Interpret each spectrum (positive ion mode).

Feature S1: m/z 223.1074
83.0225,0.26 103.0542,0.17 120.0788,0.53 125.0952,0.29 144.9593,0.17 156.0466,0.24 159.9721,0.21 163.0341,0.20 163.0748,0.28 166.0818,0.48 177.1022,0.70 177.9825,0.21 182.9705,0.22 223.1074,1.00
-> Likely formula C11H14N2O3 ([M+H]+, ion C11H15N2O3+). Class: Carboxylic acids and derivatives. RT = 1.0 min.
Structure candidates for C11H14N2O3 [M+H]+, most likely first: Glycyl-phenylalanine, NCC(=O)NC(Cc1ccccc1)C(=O)O: 0.44 | 2-(methylcarbamoylamino)-3-phenylpropanoic acid, CNC(=O)NC(Cc1ccccc1)C(=O)O: 0.09 | none of these: 0.47
Annotated peaks: 83.0225 C3H3N2O+ | 103.0542 C8H7+ | 125.0952 C8H13O+ loss of C3H2N2O2 | 163.0748 C10H11O2+ loss of CH4N2O | 177.1022 C10H13N2O+ loss of CH2O2 | 223.1074 precursor

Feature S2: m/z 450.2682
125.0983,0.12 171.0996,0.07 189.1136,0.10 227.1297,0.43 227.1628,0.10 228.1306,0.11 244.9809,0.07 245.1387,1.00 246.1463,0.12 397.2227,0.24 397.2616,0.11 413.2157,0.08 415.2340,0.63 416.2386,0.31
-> Composition C21H40NO9+; not identified further. Class: Glycerolipids. RT = 4.4 min.
Annotated peaks: 189.1136 C9H17O4+ | 227.1628 C13H23O3+ | 245.1387 C12H21O5+ | 397.2227 C21H33O7+ loss of 2 H2O + NH3 | 415.2340 C21H35O8+ loss of H2O + NH3

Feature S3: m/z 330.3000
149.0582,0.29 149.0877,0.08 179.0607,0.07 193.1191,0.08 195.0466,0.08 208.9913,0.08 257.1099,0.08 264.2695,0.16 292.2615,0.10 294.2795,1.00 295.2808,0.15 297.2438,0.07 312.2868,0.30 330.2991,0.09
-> Composition C19H40NO3+; not identified further. RT = 5.3 min.
Annotated peaks: 264.2695 C18H34N+ loss of CH6O3 | 294.2795 C19H36NO+ loss of 2 H2O | 312.2868 C19H38NO2+ loss of H2O | 330.2991 precursor

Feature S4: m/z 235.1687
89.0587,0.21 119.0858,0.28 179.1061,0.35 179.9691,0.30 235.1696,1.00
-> Composition C15H23O2+; not identified further. RT = 6.1 min.
Structure candidates for C15H22O2 [M+H]+, most likely first: Petasol, C=C(C)C1CC2(C)C(=CC1=O)CCC(O)C2C: 0.28 | none of these: 0.72
Annotated peaks: 119.0858 C9H11+ | 179.1061 C11H15O2+ loss of C4H8 | 235.1696 precursor

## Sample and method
Source: Homo sapiens
Instrument: maXis
Study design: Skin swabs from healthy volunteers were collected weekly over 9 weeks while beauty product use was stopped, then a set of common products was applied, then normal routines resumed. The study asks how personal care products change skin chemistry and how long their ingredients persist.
Time: week 9
Method: C18 positive ESI, maXis Q-TOF
Clinical group: healthy
Material: skin swab, Foot
Treatment: personal products resumed
Title: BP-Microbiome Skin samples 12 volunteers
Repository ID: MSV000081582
